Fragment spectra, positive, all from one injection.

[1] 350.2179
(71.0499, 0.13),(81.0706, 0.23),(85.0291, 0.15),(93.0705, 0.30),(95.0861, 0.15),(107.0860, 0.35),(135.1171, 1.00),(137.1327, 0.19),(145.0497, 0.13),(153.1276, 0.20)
Ion C16H32NO7+, likely [M+NH4]+ of C16H28O7; structure open. Class: Prenol lipids. Confidence 0.97. RT 8.9 min.
Assigned peaks: 71.0499 C4H7O+; 81.0706 C6H9+; 85.0291 C4H5O2+; 93.0705 C7H9+; 95.0861 C7H11+; 107.0860 C8H11+; 135.1171 C10H15+; 137.1327 C10H17+; 145.0497 C6H9O4+; 153.1276 C10H17O+
Possible structures for C16H28O7 [M+NH4]+ (probability): CC(C)C1(OC2OC(CO)C(O)C(O)C2O)CC=C(CO)CC1: 5%; CC(C)=CCC(O)C(C)=CCOC1OC(CO)C(O)C(O)C1O: 5%; none of these: 90%

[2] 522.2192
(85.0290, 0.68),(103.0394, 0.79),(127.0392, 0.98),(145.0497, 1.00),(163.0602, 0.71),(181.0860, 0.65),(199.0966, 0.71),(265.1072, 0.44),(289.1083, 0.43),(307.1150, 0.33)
Ion C22H36NO13+, likely [M+NH4]+ of C22H32O13; structure open. Confidence 0.98. RT 8.9 min.
Assigned peaks: 85.0290 C4H5O2+; 103.0394 C4H7O3+; 127.0392 C6H7O3+; 145.0497 C6H9O4+; 163.0602 C6H11O5+; 181.0860 C10H13O3+; 199.0966 C10H15O4+; 265.1072 C14H17O5+

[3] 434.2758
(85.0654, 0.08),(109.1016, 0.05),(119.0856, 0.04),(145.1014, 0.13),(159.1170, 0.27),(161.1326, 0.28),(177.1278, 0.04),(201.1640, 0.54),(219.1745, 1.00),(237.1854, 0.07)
Ion C21H40NO8+, likely [M+NH4]+ of C21H36O8; structure open. Class: Prenol lipids. Confidence 0.95. RT 8.9 min.
Assigned peaks: 85.0654 C5H9O+; 109.1016 C8H13+; 145.1014 C11H13+; 159.1170 C12H15+; 161.1326 C12H17+; 177.1278 C12H17O+; 201.1640 C15H21+; 219.1745 C15H23O+; 237.1854 C15H25O2+

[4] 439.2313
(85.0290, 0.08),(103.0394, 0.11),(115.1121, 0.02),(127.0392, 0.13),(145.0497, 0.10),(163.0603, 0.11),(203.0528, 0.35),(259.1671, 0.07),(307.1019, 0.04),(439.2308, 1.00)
Ion C21H36NaO8+, likely [M+Na]+ of C21H36O8; structure open. Class: Prenol lipids. Another ion of the same compound would help confirm this. Confidence 0.92. RT 8.9 min.
Assigned peaks: 85.0290 C4H5O2+; 103.0394 C4H7O3+; 115.1121 C7H15O+; 127.0392 C6H7O3+; 145.0497 C6H9O4+; 163.0603 C6H11O5+; 203.0528 C6H12NaO6+; 259.1671 C15H24NaO2+; 439.2308 C21H36NaO8+ (precursor)

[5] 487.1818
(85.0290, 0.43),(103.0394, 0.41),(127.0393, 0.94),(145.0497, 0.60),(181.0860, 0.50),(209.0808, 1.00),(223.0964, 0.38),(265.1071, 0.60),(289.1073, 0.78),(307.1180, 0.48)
The ion is C22H31O12+. Confidence 0.98. RT 8.9 min.
Assigned peaks: 85.0290 C4H5O2+; 103.0394 C4H7O3+; 127.0393 C6H7O3+; 145.0497 C6H9O4+; 181.0860 C10H13O3+; 209.0808 C11H13O4+; 223.0964 C12H15O4+; 265.1071 C14H17O5+; 289.1073 C16H17O5+; 307.1180 C16H19O6+

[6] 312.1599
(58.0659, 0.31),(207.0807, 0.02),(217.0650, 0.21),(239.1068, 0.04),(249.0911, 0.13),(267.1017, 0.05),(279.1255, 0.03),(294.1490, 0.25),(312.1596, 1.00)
The ion is C19H22NO3+. Confidence 1.00. RT 9.1 min.
Assigned peaks: 58.0659 C3H8N+; 207.0807 C15H11O+; 217.0650 C16H9O+ (loss of C3H13NO2); 239.1068 C16H15O2+ (loss of C3H7NO); 249.0911 C17H13O2+ (loss of C2H9NO); 267.1017 C17H15O3+ (loss of C2H7N); 294.1490 C19H20NO2+ (loss of H2O); 312.1596 C19H22NO3+ (precursor)

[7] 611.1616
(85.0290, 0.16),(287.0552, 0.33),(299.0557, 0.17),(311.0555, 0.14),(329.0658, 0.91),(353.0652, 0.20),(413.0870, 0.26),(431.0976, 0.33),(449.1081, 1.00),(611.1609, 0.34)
C27H30O16, [M+H]+, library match (level 2). SMILES O=c1cc(-c2ccc(O)c(O)c2)oc2c(C3OC(CO)C(O)C(O)C3OC3OC(CO)C(O)C(O)C3O)c(O)cc(O)c12 Regioisomers cannot be ruled out by MS2. RT 9.1 min.
Assigned peaks: 85.0290 C4H5O2+; 287.0552 C15H11O6+; 299.0557 C16H11O6+; 311.0555 C17H11O6+; 329.0658 C17H13O7+; 413.0870 C21H17O9+; 431.0976 C21H19O10+; 449.1081 C21H21O11+; 611.1609 C27H31O16+ (precursor)

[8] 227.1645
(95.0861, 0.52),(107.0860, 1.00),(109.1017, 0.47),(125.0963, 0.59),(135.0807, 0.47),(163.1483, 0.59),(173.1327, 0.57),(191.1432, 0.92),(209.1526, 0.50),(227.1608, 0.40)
Ion C13H23O3+, likely [M+H]+ of C13H22O3; structure open. Confidence 0.93. RT 9.1 min.
Assigned peaks: 95.0861 C7H11+; 107.0860 C8H11+; 109.1017 C8H13+; 125.0963 C8H13O+; 163.1483 C12H19+ (loss of CH2O2 + H2O); 173.1327 C13H17+ (loss of 3 H2O); 191.1432 C13H19O+ (loss of 2 H2O)

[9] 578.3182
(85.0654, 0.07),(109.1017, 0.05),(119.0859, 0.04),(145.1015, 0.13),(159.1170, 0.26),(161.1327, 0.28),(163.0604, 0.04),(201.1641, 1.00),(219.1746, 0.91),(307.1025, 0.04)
Ion C27H48NO12+, likely [M+NH4]+ of C27H44O12; structure open. Confidence 0.96. RT 9.2 min.
Assigned peaks: 85.0654 C5H9O+; 109.1017 C8H13+; 145.1015 C11H13+; 159.1170 C12H15+; 161.1327 C12H17+; 201.1641 C15H21+; 219.1746 C15H23O+; 307.1025 C12H19O9+

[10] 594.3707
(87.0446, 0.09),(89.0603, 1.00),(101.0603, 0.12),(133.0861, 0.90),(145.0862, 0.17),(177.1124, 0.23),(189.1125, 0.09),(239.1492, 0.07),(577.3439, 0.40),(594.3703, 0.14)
Level 3: related to the [M+NH4]+ ion of dodecaethylene glycol, OCCOCCOCCOCCOCCOCCOCCOCCOCCOCCOCCOCCO, with +CH2O (+30.0106 Da). So [M+NH4]+ of C25H52O14. The link is tentative. RT 9.3 min.
Assigned peaks: 87.0446 C4H7O2+; 89.0603 C4H9O2+; 133.0861 C6H13O3+; 177.1124 C8H17O4+; 577.3439 C25H53O14+ (loss of NH3); 594.3703 C25H56NO14+ (precursor)

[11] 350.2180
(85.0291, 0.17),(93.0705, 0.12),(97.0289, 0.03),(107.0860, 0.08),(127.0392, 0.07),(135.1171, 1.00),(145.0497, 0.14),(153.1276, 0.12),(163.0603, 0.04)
Ion C16H32NO7+, likely [M+NH4]+ of C16H28O7; structure open. Class: Prenol lipids. Confidence 0.95. RT 9.3 min.
Assigned peaks: 85.0291 C4H5O2+; 93.0705 C7H9+; 107.0860 C8H11+; 127.0392 C6H7O3+; 135.1171 C10H15+; 145.0497 C6H9O4+; 153.1276 C10H17O+
Possible structures for C16H28O7 [M+NH4]+ (probability): CC(C)C1(OC2OC(CO)C(O)C(O)C2O)CC=C(CO)CC1: 5%; CC(C)=CCC(O)C(C)=CCOC1OC(CO)C(O)C(O)C1O: 5%; none of these: 90%

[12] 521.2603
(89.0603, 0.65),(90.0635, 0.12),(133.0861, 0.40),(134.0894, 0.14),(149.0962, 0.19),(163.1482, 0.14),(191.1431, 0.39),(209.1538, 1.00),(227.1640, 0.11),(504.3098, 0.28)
Ion C24H41O12+, likely [M+H]+ of C24H40O12; structure open. Class: Fatty Acyls. Confidence 0.98. RT 9.3 min.
Assigned peaks: 89.0603 C4H9O2+; 133.0861 C6H13O3+; 149.0962 C10H13O+; 163.1482 C12H19+; 191.1431 C13H19O+; 209.1538 C13H21O2+; 227.1640 C13H23O3+
Possible structures for C24H40O12 [M+H]+ (probability): CC1=CC(=O)CC(C)(C)C1(O)CCC(C)OC1OC(COC2OC(CO)C(O)C2O)C(O)C(O)C1O: 11%; CC(C=CC1(O)C(C)CC(=O)CC1(C)C)OC1OC(COC2OCC(O)C(O)C2O)C(O)C(O)C1O: 8%; CC(CCC1C(CO)=CC(=O)CC1(C)C)OC1OC(COC2OCC(O)(CO)C2O)C(O)C(O)C1O (in silico): 5%; 7,8-Dihydrovomifoliol 9-[apiosyl-(1->6)-glucoside], CC1=CC(=O)CC(C)(C)C1(O)CCC(C)OC1OC(COC2OCC(O)(CO)C2O)C(O)C(O)C1O: 3%; none of these: 73%

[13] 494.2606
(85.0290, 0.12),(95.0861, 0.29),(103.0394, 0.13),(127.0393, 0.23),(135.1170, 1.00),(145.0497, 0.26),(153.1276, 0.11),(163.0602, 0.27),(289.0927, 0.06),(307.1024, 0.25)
Ion C22H40NO11+, likely [M+NH4]+ of C22H36O11; structure open. Confidence 0.98. RT 9.3 min.
Assigned peaks: 85.0290 C4H5O2+; 95.0861 C7H11+; 103.0394 C4H7O3+; 127.0393 C6H7O3+; 135.1170 C10H15+; 145.0497 C6H9O4+; 153.1276 C10H17O+; 163.0602 C6H11O5+; 289.0927 C12H17O8+; 307.1024 C12H19O9+

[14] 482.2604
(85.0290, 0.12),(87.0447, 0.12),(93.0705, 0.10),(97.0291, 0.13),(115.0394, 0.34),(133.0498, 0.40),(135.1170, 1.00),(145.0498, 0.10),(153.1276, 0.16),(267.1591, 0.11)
Ion C21H40NO11+, likely [M+NH4]+ of C21H36O11; structure open. Confidence 0.95. RT 9.4 min.
Assigned peaks: 85.0290 C4H5O2+; 87.0447 C4H7O2+; 93.0705 C7H9+; 97.0291 C5H5O2+; 115.0394 C5H7O3+; 133.0498 C5H9O4+; 135.1170 C10H15+; 145.0498 C6H9O4+; 153.1276 C10H17O+

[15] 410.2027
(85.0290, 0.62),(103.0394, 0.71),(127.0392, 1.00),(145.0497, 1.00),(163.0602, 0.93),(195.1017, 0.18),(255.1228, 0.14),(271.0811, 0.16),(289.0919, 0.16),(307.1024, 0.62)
Ion C17H32NO10+, likely [M+NH4]+ of C17H28O10; structure open. Confidence 0.99. RT 9.4 min.
Assigned peaks: 85.0290 C4H5O2+; 103.0394 C4H7O3+; 127.0392 C6H7O3+; 145.0497 C6H9O4+; 163.0602 C6H11O5+; 195.1017 C11H15O3+; 307.1024 C12H19O9+
Possible structures for C17H28O10 [M+NH4]+ (probability): C=C(C)CCOC1OC(COC(=O)CC(C)(O)CC(=O)O)C(O)C(O)C1O (in silico): 17%; none of these: 83%

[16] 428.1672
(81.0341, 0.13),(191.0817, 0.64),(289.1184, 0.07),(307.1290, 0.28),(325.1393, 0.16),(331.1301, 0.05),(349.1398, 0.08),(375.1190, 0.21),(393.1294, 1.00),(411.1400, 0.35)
Level 4: C18H26N3O9+. RT 9.4 min.
Assigned peaks: 81.0341 C5H5O+; 191.0817 C10H11N2O2+; 289.1184 C15H17N2O4+; 307.1290 C15H19N2O5+; 325.1393 C15H21N2O6+; 331.1301 C17H19N2O5+ (loss of CH7NO4); 349.1398 C17H21N2O6+ (loss of CH5NO3); 375.1190 C18H19N2O7+ (loss of 2 H2O + NH3); 393.1294 C18H21N2O8+ (loss of H2O + NH3); 411.1400 C18H23N2O9+ (loss of NH3)

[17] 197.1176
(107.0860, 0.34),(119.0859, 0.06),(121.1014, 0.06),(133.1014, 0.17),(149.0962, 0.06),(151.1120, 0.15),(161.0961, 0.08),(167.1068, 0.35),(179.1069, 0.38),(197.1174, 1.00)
Ion C11H17O3+, likely [M+H]+ of C11H16O3; structure open. Confidence 0.93. RT 9.5 min.
Assigned peaks: 107.0860 C8H11+ (loss of C3H6O3); 119.0859 C9H11+ (loss of C2H6O3); 121.1014 C9H13+ (loss of C2H4O3); 133.1014 C10H13+ (loss of CH2O2 + H2O); 149.0962 C10H13O+ (loss of CH4O2); 151.1120 C10H15O+ (loss of CH2O2); 161.0961 C11H13O+ (loss of 2 H2O); 167.1068 C10H15O2+ (loss of CH2O); 179.1069 C11H15O2+ (loss of H2O); 197.1174 C11H17O3+ (precursor)

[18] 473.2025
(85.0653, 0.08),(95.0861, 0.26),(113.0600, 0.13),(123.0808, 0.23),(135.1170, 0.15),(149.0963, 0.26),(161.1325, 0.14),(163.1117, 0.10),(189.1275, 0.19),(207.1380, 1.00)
The ion is C22H33O11+. Confidence 0.99. RT 9.5 min.
Assigned peaks: 85.0653 C5H9O+; 95.0861 C7H11+; 113.0600 C6H9O2+; 123.0808 C8H11O+; 135.1170 C10H15+; 149.0963 C10H13O+; 161.1325 C12H17+; 163.1117 C11H15O+; 189.1275 C13H17O+; 207.1380 C13H19O2+

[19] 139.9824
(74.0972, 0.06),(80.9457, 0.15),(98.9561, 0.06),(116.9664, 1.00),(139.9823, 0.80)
Unknown. RT 9.5 min.

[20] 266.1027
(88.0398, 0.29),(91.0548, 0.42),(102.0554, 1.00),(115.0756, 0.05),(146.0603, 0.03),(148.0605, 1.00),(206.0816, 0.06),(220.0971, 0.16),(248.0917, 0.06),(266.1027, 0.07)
Ion C13H16NO5+, likely [M+H]+ of C13H15NO5; structure open. Class: Carboxylic acids and derivatives. Confidence 0.99. RT 9.5 min.
Assigned peaks: 88.0398 C3H6NO2+; 91.0548 C7H7+; 102.0554 C4H8NO2+; 115.0756 C6H11O2+; 148.0605 C5H10NO4+; 206.0816 C11H12NO3+ (loss of C2H4O2); 220.0971 C12H14NO3+ (loss of CH2O2); 248.0917 C13H14NO4+ (loss of H2O); 266.1027 C13H16NO5+ (precursor)

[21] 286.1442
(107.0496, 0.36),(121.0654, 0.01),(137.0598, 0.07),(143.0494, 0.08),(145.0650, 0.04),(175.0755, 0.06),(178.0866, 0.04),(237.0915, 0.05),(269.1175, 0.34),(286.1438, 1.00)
C17H19NO3, seen as [M+H]+. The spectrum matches Coclaurine, c1c(O)c(OC)cc2c1C(Cc1ccc(O)cc1)NCC2 (MSI level 2). Class: Organoheterocyclic compounds / Isoquinolines and derivatives. RT 9.6 min.
Assigned peaks: 107.0496 C7H7O+ hydroxybenzyl; 121.0654 C8H9O+; 137.0598 C8H9O2+; 143.0494 C10H7O+; 145.0650 C10H9O+; 175.0755 C11H11O2+; 178.0866 C10H12NO2+ (*C1NCCc2cc(OC)c(O)cc21); 237.0915 C16H13O2+ (loss of CH7NO); 269.1175 C17H17O3+ (loss of NH3); 286.1438 C17H20NO3+ (precursor)

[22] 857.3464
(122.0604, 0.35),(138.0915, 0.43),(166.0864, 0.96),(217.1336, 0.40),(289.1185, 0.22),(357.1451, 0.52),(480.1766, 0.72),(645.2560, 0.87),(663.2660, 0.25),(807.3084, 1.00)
Ion C41H53N4O16+, likely [M+H]+ of C41H52N4O16; structure open. Class: Tetrapyrroles and derivatives. Confidence 0.97. RT 9.6 min.
Assigned peaks: 122.0604 C7H8NO+; 138.0915 C8H12NO+; 166.0864 C9H12NO2+; 217.1336 C13H17N2O+; 289.1185 C15H17N2O4+; 357.1451 C19H21N2O5+; 480.1766 C25H26N3O7+; 807.3084 C40H47N4O14+ (loss of CH6O2)

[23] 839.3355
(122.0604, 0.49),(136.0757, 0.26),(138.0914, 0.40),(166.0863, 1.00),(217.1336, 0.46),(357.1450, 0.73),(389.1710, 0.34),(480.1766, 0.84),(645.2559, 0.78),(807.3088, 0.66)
Ion C41H51N4O15+, likely [M+H]+ of C41H50N4O15; structure open. Class: Tetrapyrroles and derivatives. Confidence 0.94. RT 9.6 min.
Assigned peaks: 122.0604 C7H8NO+; 136.0757 C8H10NO+; 138.0914 C8H12NO+; 166.0863 C9H12NO2+; 217.1336 C13H17N2O+; 357.1450 C19H21N2O5+; 389.1710 C20H25N2O6+; 480.1766 C25H26N3O7+; 807.3088 C40H47N4O14+ (loss of CH4O)
Possible structures for C41H50N4O15 [M+H]+ (probability): Ep-PxB-2, COC(=O)C1C(=O)c2c([nH]c(Cc3[nH]c(C=O)c(C)c3CCOC3OC(CO)C(O)C(O)C3O)c2C)C1c1[nH]c(C=C2NC(=O)C(C(O)CO)=C2C)c(C)c1CCC(=O)O: 11%; none of these: 89%

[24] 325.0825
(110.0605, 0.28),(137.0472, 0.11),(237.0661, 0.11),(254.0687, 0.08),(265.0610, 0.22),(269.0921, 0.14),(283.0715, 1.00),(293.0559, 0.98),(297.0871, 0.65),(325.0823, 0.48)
Ion C17H13N2O5+, likely [M+H]+ of C17H12N2O5; structure open. Confidence 0.75. RT 9.6 min.
Assigned peaks: 137.0472 C7H7NO2+•; 237.0661 C14H9N2O2+ (loss of C3H4O3); 265.0610 C15H9N2O3+ (loss of C2H4O2); 269.0921 C15H13N2O3+ (loss of C2O2); 283.0715 C15H11N2O4+ (loss of C2H2O); 293.0559 C16H9N2O4+ (loss of CH4O); 297.0871 C16H13N2O4+ (loss of CO); 325.0823 C17H13N2O5+ (precursor)

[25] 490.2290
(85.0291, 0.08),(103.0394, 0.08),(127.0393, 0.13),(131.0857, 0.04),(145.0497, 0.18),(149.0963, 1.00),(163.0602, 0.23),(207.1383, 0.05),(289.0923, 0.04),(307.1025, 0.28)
Ion C22H36NO11+, likely [M+NH4]+ of C22H32O11; structure open. Class: Fatty Acyls. Confidence 0.94. RT 9.6 min.
Assigned peaks: 85.0291 C4H5O2+; 103.0394 C4H7O3+; 127.0393 C6H7O3+; 131.0857 C10H11+; 145.0497 C6H9O4+; 149.0963 C10H13O+; 163.0602 C6H11O5+; 207.1383 C13H19O2+; 307.1025 C12H19O9+

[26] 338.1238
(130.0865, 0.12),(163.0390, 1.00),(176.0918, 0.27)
The ion is C16H20NO7+. Confidence 0.95. RT 9.6 min.
Assigned peaks: 130.0865 C6H12NO2+; 163.0390 C9H7O3+; 176.0918 C7H14NO4+

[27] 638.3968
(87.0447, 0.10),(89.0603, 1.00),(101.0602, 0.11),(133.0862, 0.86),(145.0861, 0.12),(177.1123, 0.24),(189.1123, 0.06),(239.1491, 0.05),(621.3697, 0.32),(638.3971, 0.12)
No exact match. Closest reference: HO-PEG13-OH, OCCOCCOCCOCCOCCOCCOCCOCCOCCOCCOCCOCCOCCO ([M+NH4]+ 608.3852), shifted by +30.0106 (+CH2O). Ion C27H60NO15+, neutral C27H56O15. Treat the relationship as a lead only. RT 9.7 min.
Assigned peaks: 87.0447 C4H7O2+; 89.0603 C4H9O2+; 133.0862 C6H13O3+; 177.1123 C8H17O4+; 638.3971 C27H60NO15+ (precursor)

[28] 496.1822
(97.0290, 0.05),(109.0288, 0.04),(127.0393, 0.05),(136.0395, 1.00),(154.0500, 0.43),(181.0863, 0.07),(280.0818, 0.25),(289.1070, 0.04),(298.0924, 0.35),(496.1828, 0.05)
The ion is C23H30NO11+. Confidence 0.96. RT 9.7 min.
Assigned peaks: 97.0290 C5H5O2+; 127.0393 C6H7O3+; 136.0395 C7H6NO2+; 154.0500 C7H8NO3+; 181.0863 C10H13O3+; 280.0818 C13H14NO6+; 289.1070 C16H17O5+; 298.0924 C13H16NO7+; 496.1828 C23H30NO11+ (precursor)

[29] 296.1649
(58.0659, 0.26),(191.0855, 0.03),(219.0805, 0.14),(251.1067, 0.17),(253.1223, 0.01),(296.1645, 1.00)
Ion C19H22NO2+, likely [M]+ of C19H22NO2; structure open. Class: Aporphines. Confidence 0.98. RT 9.8 min.
Assigned peaks: 58.0659 C3H8N+; 191.0855 C15H11+; 219.0805 C16H11O+ (loss of C3H11NO); 251.1067 C17H15O2+ (loss of C2H7N); 253.1223 C17H17O2+ (loss of C2H5N); 296.1645 C19H22NO2+ (precursor)
Possible structures for C19H22NO2 [M]+ (probability): COc1ccc2c(c1O)-c1cccc3c1C(C2)[N+](C)(C)CC3: 14%; COc1cc2c3c(c1O)-c1ccccc1CC3[N+](C)(C)CC2 (in silico): 12%; Annonamine, COc1c(O)cc2c3c1-c1ccccc1CC3[N+](C)(C)CC2: 8%; none of these: 66%

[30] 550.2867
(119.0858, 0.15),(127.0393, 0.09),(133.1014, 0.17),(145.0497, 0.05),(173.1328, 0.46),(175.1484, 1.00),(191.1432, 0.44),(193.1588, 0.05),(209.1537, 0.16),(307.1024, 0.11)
Ion C25H44NO12+, likely [M+NH4]+ of C25H40O12; structure open. Confidence 0.98. RT 9.8 min.
Assigned peaks: 119.0858 C9H11+; 127.0393 C6H7O3+; 133.1014 C10H13+; 145.0497 C6H9O4+; 173.1328 C13H17+; 175.1484 C13H19+; 191.1432 C13H19O+; 193.1588 C13H21O+; 209.1537 C13H21O2+; 307.1024 C12H19O9+

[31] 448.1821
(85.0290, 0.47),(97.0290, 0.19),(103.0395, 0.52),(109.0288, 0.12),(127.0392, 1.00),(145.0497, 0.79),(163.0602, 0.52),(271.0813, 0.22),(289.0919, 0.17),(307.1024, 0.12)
Ion C19H30NO11+, likely [M+NH4]+ of C19H26O11; structure open. Class: Saccharolipids. Confidence 1.00. RT 9.9 min.
Assigned peaks: 85.0290 C4H5O2+; 97.0290 C5H5O2+; 103.0395 C4H7O3+; 109.0288 C6H5O2+; 127.0392 C6H7O3+; 145.0497 C6H9O4+; 163.0602 C6H11O5+; 271.0813 C12H15O7+; 289.0919 C12H17O8+; 307.1024 C12H19O9+
Possible structures for C19H26O11 [M+NH4]+ (probability): COc1ccc(OC2OC(COC(=O)CC(C)(O)CC(=O)O)C(O)C(O)C2O)cc1 (in silico): 11%; none of these: 89%

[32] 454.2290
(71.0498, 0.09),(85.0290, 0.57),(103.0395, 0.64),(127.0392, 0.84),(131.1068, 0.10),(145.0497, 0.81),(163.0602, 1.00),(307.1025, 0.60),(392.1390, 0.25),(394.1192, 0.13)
Ion C19H36NO11+, likely [M+NH4]+ of C19H32O11; structure open. Confidence 0.98. RT 9.9 min.
Assigned peaks: 71.0498 C4H7O+; 85.0290 C4H5O2+; 103.0395 C4H7O3+; 127.0392 C6H7O3+; 131.1068 C7H15O2+; 145.0497 C6H9O4+; 163.0602 C6H11O5+; 307.1025 C12H19O9+

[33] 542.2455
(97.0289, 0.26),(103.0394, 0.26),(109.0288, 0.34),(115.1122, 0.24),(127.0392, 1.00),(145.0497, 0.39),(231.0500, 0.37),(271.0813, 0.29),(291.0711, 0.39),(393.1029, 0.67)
Ion C22H40NO14+, likely [M+NH4]+ of C22H36O14; structure open. Confidence 0.99. RT 9.9 min.
Assigned peaks: 97.0289 C5H5O2+; 103.0394 C4H7O3+; 109.0288 C6H5O2+; 115.1122 C7H15O+; 127.0392 C6H7O3+; 145.0497 C6H9O4+; 231.0500 C9H11O7+; 271.0813 C12H15O7+; 291.0711 C11H15O9+

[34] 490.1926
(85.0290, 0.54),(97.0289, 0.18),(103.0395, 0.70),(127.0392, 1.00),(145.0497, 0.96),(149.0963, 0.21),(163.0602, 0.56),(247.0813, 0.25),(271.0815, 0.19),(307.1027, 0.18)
Ion C21H32NO12+, likely [M+NH4]+ of C21H28O12; structure open. Confidence 0.99. RT 9.9 min.
Assigned peaks: 85.0290 C4H5O2+; 97.0289 C5H5O2+; 103.0395 C4H7O3+; 127.0392 C6H7O3+; 145.0497 C6H9O4+; 149.0963 C10H13O+; 163.0602 C6H11O5+; 247.0813 C10H15O7+; 271.0815 C12H15O7+; 307.1027 C12H19O9+

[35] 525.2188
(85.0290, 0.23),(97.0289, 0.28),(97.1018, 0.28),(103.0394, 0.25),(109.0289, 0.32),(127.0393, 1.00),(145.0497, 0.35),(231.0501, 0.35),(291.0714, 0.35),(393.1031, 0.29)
The ion is C22H37O14+. Class: Saccharolipids. Confidence 0.98. RT 9.9 min.
Assigned peaks: 85.0290 C4H5O2+; 97.0289 C5H5O2+; 97.1018 C7H13+; 103.0394 C4H7O3+; 109.0289 C6H5O2+; 127.0393 C6H7O3+; 145.0497 C6H9O4+; 231.0501 C9H11O7+; 291.0714 C11H15O9+; 393.1031 C15H21O12+

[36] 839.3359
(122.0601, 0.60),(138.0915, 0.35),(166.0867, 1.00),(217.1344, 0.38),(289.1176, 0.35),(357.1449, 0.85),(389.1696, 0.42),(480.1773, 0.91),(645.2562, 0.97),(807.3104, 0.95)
Ion C41H51N4O15+, likely [M+H]+ of C41H50N4O15; structure open. Class: Tetrapyrroles and derivatives. Confidence 0.94. RT 9.9 min.
Assigned peaks: 122.0601 C7H8NO+; 138.0915 C8H12NO+; 166.0867 C9H12NO2+; 217.1344 C13H17N2O+; 357.1449 C19H21N2O5+; 389.1696 C17H27NO9+•; 480.1773 C25H26N3O7+; 807.3104 C40H47N4O14+ (loss of CH4O)
Possible structures for C41H50N4O15 [M+H]+ (probability): Ep-PxB-2, COC(=O)C1C(=O)c2c([nH]c(Cc3[nH]c(C=O)c(C)c3CCOC3OC(CO)C(O)C(O)C3O)c2C)C1c1[nH]c(C=C2NC(=O)C(C(O)CO)=C2C)c(C)c1CCC(=O)O: 11%; none of these: 89%

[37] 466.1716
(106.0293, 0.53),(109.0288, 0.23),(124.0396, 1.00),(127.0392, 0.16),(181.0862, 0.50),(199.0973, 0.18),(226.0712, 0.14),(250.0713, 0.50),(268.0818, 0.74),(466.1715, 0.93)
Best ion formula, uncertain: C22H28NO10+. Confidence 0.81. RT 9.9 min.
Assigned peaks: 106.0293 C6H4NO+; 109.0288 C6H5O2+; 124.0396 C6H6NO2+; 127.0392 C6H7O3+; 181.0862 C10H13O3+; 199.0973 C10H15O4+; 226.0712 C10H12NO5+; 250.0713 C12H12NO5+; 268.0818 C12H14NO6+; 466.1715 C22H28NO10+ (precursor)

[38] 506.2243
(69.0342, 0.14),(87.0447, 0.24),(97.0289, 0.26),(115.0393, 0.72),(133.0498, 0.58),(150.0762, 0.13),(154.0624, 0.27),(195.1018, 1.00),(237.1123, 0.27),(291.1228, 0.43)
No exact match. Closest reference: a known compound, CC(C)=CCc1cc(OC2OC(COC3OCC(O)(CO)C3O)C(O)C(O)C2O)ccc1O ([M+NH4]+ 490.2283), shifted by +15.9949 (+O). Likely C22H32O12, observed as [M+NH4]+. The formula is firmer than the structure. RT 9.9 min.
Assigned peaks: 69.0342 C4H5O+; 87.0447 C4H7O2+; 97.0289 C5H5O2+; 115.0393 C5H7O3+; 133.0498 C5H9O4+; 150.0762 C5H12NO4+; 195.1018 C11H15O3+; 237.1123 C13H17O4+

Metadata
Species: Piper nigrum
Instrument: Q Exactive
Sample: material: leaf
Dataset: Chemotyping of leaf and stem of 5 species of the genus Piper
